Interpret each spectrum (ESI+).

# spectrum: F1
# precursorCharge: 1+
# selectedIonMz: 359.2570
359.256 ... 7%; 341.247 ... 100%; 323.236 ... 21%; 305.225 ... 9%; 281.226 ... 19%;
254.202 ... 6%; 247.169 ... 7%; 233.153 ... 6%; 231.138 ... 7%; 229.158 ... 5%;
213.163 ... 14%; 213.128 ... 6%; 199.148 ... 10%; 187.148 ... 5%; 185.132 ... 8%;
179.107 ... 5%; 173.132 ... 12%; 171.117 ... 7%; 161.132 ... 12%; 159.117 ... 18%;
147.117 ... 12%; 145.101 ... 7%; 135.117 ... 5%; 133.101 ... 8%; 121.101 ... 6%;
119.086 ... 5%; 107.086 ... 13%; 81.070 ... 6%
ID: The ion is C23H35O3+. Likely class: Steroids and steroid derivatives. Possibly formed in the source. (p = 1.00). RT = 655 s.
Peak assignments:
81.070 = C6H9+
107.086 = C8H11+
119.086 = C9H11+
121.101 = C9H13+
133.101 = C10H13+
135.117 = C10H15+
145.101 = C11H13+
147.117 = C11H15+
159.117 = C12H15+
161.132 = C12H17+
171.117 = C13H15+
173.132 = C13H17+
179.107 = C11H15O2+
185.132 = C14H17+
187.148 = C14H19+
199.148 = C15H19+
213.163 = C16H21+
229.158 = C16H21O+
231.138 = C15H19O2+
233.153 = C15H21O2+
247.169 = C16H23O2+
281.226 = C21H29+ (C2H6O3 lost)
305.225 = C23H29+ (3 H2O lost)
323.236 = C23H31O+ (2 H2O lost)
341.247 = C23H33O2+ (H2O lost)
359.256 = C23H35O3+ precursor

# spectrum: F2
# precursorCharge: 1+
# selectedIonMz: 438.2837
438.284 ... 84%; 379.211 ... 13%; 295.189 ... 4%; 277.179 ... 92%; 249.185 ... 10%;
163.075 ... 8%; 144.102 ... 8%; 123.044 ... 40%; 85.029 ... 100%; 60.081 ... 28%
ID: Fragments are those of a acylcarnitine. Mass fits CAR 17:4;O2, C24H39NO6, as [M+H]+. RT = 655 s.
Peak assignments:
60.081 = C3H10N+
85.029 = C4H5O2+
123.044 = C7H7O2+
144.102 = C7H14NO2+
163.075 = C10H11O2+
249.185 = C16H25O2+
277.179 = C17H25O3+
379.211 = C21H31O6+ (C3H9N lost)
438.284 = C24H40NO6+ precursor

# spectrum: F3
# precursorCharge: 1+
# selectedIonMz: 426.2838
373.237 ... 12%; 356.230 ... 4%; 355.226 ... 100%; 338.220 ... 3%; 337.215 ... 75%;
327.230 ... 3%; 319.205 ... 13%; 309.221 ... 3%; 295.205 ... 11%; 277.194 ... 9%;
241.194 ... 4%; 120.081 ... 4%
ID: Likely formula C23H36O6 ([M+NH4]+, ion C23H40NO6+). Likely class: Steroids and steroid derivatives. (p = 0.92). RT = 657 s.
Peak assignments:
277.194 = C21H25+
295.205 = C21H27O+
337.215 = C23H29O2+ (H11NO4 lost)
355.226 = C23H31O3+ (H9NO3 lost)
373.237 = C23H33O4+ (2 H2O + NH3 lost)

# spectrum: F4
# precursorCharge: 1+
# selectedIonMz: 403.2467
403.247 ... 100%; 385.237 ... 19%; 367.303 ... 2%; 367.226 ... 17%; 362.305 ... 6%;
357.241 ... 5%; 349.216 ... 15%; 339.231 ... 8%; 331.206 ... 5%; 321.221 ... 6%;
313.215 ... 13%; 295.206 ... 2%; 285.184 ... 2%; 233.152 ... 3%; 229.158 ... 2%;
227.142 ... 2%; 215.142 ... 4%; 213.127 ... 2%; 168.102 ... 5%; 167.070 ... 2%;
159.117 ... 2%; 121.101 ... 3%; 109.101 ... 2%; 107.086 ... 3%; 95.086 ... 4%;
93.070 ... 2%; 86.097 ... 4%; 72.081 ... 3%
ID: The ion is best explained as C24H35O5+. RT = 657 s.
Peak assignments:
93.070 = C7H9+
95.086 = C7H11+
107.086 = C8H11+
109.101 = C8H13+
121.101 = C9H13+
159.117 = C12H15+
167.070 = C9H11O3+
213.127 = C15H17O+
215.142 = C15H19O+
227.142 = C16H19O+
229.158 = C16H21O+
285.184 = C19H25O2+
295.206 = C21H27O+
313.215 = C21H29O2+ (C3H6O3 lost)
321.221 = C23H29O+ (CH6O4 lost)
331.206 = C24H27O+ (H8O4 lost)
339.231 = C23H31O2+ (CH2O2 + H2O lost)
349.216 = C24H29O2+ (3 H2O lost)
357.241 = C23H33O3+ (CH2O2 lost)
367.226 = C24H31O3+ (2 H2O lost)
385.237 = C24H33O4+ (H2O lost)
403.247 = C24H35O5+ precursor

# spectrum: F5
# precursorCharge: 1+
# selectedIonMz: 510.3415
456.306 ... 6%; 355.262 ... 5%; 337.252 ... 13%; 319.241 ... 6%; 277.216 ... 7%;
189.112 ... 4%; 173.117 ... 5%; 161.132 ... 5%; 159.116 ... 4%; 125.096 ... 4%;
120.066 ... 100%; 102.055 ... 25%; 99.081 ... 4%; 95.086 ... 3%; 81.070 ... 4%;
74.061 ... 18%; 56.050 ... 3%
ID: Likely formula C28H47NO7 ([M+H]+, ion C28H48NO7+). Likely class: Steroids and steroid derivatives. (p = 0.83). RT = 657 s.
Peak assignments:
74.061 = C3H8NO+
102.055 = C4H8NO2+
120.066 = C4H10NO3+
161.132 = C12H17+
173.117 = C9H17O3+
277.216 = C18H29O2+
Structure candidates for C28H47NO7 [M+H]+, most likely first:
0.08 Thr-bMCA, CC(O)C(NC(=O)CCC(C)C1CCC2C3C(O)C(O)C4CC(O)CCC4(C)C3CCC12C)C(=O)O (in silico)
0.05 Thr-CA, CC(O)C(NC(=O)CCC(C)C1CCC2C3C(O)CC4CC(O)CCC4(C)C3CC(O)C12C)C(=O)O
0.87 not listed

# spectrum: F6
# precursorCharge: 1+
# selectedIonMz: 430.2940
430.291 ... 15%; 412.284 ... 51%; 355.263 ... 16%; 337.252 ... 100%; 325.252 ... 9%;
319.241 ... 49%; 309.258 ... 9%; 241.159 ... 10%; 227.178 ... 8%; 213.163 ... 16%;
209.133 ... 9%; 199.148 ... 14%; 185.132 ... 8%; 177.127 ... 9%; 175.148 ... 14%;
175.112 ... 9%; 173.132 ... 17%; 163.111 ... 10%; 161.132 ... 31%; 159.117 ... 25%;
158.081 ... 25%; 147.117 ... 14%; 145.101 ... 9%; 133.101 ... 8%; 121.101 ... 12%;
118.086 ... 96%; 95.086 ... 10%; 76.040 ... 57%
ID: The ion is C26H40NO4+. Likely class: Steroids and steroid derivatives. (p = 1.00). RT = 658 s.
Peak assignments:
76.040 = C2H6NO2+
95.086 = C7H11+
118.086 = C5H12NO2+
121.101 = C9H13+
133.101 = C10H13+
145.101 = C11H13+
147.117 = C11H15+
158.081 = C7H12NO3+
159.117 = C12H15+
161.132 = C12H17+
163.111 = C11H15O+
173.132 = C13H17+
175.112 = C12H15O+
175.148 = C13H19+
177.127 = C12H17O+
185.132 = C14H17+
199.148 = C15H19+
209.133 = C16H17+
213.163 = C16H21+
241.159 = C17H21O+
309.258 = C23H33+
319.241 = C24H31+
325.252 = C23H33O+
337.252 = C24H33O+ (C2H7NO3 lost)
355.263 = C24H35O2+ (C2H5NO2 lost)
412.284 = C26H38NO3+ (H2O lost)
430.291 = C26H40NO4+ precursor

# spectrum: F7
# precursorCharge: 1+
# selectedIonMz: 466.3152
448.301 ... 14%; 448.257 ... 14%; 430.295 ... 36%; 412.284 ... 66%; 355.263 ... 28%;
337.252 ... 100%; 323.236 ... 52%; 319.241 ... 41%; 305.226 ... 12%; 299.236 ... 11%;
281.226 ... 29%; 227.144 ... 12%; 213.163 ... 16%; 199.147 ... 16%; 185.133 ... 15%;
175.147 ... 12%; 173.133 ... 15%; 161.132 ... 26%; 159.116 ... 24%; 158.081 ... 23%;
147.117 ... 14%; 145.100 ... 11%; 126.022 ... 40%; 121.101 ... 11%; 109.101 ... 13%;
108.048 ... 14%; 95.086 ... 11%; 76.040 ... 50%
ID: glycohyocholic acid, CC(CCC(=O)NCC(=O)O)C1CCC2C3C(O)C(O)C4CC(O)CCC4(C)C3CCC12C or a close isomer (C26H43NO6, [M+H]+). Likely class: Steroids and steroid derivatives. (p = 0.93). RT = 659 s.
Peak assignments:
76.040 = C2H6NO2+
95.086 = C7H11+
109.101 = C8H13+
121.101 = C9H13+
145.100 = C11H13+
147.117 = C11H15+
158.081 = C7H12NO3+
159.116 = C12H15+
161.132 = C12H17+
173.133 = C13H17+
175.147 = C13H19+
185.133 = C14H17+
199.147 = C15H19+
213.163 = C16H21+
227.144 = C16H19O+
299.236 = C21H31O+
305.226 = C23H29+
319.241 = C24H31+
323.236 = C23H31O+
337.252 = C24H33O+
355.263 = C24H35O2+
412.284 = C26H38NO3+ (3 H2O lost)
430.295 = C26H40NO4+ (2 H2O lost)
Structure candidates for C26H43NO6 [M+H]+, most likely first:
0.33 glycohyocholic acid, CC(CCC(=O)NCC(=O)O)C1CCC2C3C(O)C(O)C4CC(O)CCC4(C)C3CCC12C
0.67 not listed

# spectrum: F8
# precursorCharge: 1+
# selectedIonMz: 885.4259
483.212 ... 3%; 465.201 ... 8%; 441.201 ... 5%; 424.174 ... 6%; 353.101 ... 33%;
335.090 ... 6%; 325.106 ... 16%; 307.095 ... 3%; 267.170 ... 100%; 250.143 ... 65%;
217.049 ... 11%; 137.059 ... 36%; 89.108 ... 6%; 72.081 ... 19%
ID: No confident match or formula. RT = 659 s

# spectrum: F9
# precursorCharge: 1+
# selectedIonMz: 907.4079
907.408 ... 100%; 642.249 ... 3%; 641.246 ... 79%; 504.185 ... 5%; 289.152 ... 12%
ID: No annotation. RT = 659 s

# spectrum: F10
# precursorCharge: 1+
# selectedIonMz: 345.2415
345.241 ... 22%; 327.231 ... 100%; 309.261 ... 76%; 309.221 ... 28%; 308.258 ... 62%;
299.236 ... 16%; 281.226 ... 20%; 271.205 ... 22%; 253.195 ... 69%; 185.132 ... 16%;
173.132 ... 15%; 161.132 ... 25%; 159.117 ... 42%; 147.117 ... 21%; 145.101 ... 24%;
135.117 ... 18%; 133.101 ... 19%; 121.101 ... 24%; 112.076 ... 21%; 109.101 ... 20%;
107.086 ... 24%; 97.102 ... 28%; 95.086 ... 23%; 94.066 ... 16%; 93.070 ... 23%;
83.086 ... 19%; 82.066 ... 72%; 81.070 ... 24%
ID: The ion is C22H33O3+. (p = 1.00). RT = 659 s.
Peak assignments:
81.070 = C6H9+
83.086 = C6H11+
93.070 = C7H9+
95.086 = C7H11+
97.102 = C7H13+
107.086 = C8H11+
109.101 = C8H13+
121.101 = C9H13+
133.101 = C10H13+
135.117 = C10H15+
145.101 = C11H13+
147.117 = C11H15+
159.117 = C12H15+
161.132 = C12H17+
173.132 = C13H17+
185.132 = C14H17+
253.195 = C19H25+ (C3H8O3 lost)
271.205 = C19H27O+ (C3H6O2 lost)
281.226 = C21H29+ (CH2O2 + H2O lost)
299.236 = C21H31O+ (CH2O2 lost)
309.221 = C22H29O+ (2 H2O lost)
327.231 = C22H31O2+ (H2O lost)
345.241 = C22H33O3+ precursor

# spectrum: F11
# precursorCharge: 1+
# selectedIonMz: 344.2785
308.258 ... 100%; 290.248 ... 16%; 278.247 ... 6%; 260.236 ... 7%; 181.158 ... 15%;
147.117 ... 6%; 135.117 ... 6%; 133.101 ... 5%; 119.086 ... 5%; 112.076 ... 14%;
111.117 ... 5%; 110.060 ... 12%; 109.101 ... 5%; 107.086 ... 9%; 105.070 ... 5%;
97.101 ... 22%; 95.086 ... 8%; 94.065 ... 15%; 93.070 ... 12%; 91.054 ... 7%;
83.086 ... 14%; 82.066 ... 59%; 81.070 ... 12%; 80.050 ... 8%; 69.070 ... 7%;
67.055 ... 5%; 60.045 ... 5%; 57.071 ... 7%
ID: The ion is C19H38NO4+. (p = 0.99). RT = 660 s.
Peak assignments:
57.071 = C4H9+
60.045 = C2H6NO+
67.055 = C5H7+
69.070 = C5H9+
80.050 = C5H6N+
81.070 = C6H9+
82.066 = C5H8N+
83.086 = C6H11+
91.054 = C7H7+
93.070 = C7H9+
94.065 = C6H8N+
95.086 = C7H11+
97.101 = C7H13+
105.070 = C8H9+
107.086 = C8H11+
109.101 = C8H13+
110.060 = C6H8NO+
111.117 = C8H15+
112.076 = C6H10NO+
119.086 = C9H11+
133.101 = C10H13+
135.117 = C10H15+
147.117 = C11H15+
181.158 = C12H21O+
260.236 = C18H30N+ (CH8O4 lost)
278.247 = C18H32NO+ (CH6O3 lost)
290.248 = C19H32NO+ (3 H2O lost)
308.258 = C19H34NO2+ (2 H2O lost)

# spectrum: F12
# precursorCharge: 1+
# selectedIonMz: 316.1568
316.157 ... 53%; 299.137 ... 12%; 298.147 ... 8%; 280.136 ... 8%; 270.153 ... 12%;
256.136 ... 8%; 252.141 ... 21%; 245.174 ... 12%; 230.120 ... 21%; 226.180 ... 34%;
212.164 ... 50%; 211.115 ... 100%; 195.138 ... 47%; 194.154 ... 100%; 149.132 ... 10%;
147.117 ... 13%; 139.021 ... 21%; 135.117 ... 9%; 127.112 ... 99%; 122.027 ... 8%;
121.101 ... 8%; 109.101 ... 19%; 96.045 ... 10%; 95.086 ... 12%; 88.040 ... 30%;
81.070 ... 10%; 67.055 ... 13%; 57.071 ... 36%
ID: The ion is C15H26NO4S+. (p = 0.96). RT = 660 s.
Peak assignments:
57.071 = C4H9+
67.055 = C5H7+
81.070 = C6H9+
88.040 = C3H6NO2+
95.086 = C7H11+
96.045 = C5H6NO+
109.101 = C8H13+
121.101 = C9H13+
122.027 = C3H8NO2S+
127.112 = C8H15O+
135.117 = C10H15+
139.021 = C7H7OS+
147.117 = C11H15+
149.132 = C11H17+
194.154 = C12H20NO+
195.138 = C12H19O2+
211.115 = C12H19OS+
212.164 = C12H22NO2+
226.180 = C13H24NO2+ (C2H2O2S lost)
230.120 = C11H20NO2S+ (C4H6O2 lost)
245.174 = C13H25O4+ (C2HNS lost)
252.141 = C14H22NOS+ (CH2O2 + H2O lost)
256.136 = C13H22NO2S+ (C2H4O2 lost)
270.153 = C14H24NO2S+ (CH2O2 lost)
280.136 = C15H22NO2S+ (2 H2O lost)
298.147 = C15H24NO3S+ (H2O lost)
316.157 = C15H26NO4S+ precursor

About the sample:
Organism: Mus musculus
Treatment: high-fat diet
Dataset: The effect of Hyperoside in High-fat Fed mus on Metabolism
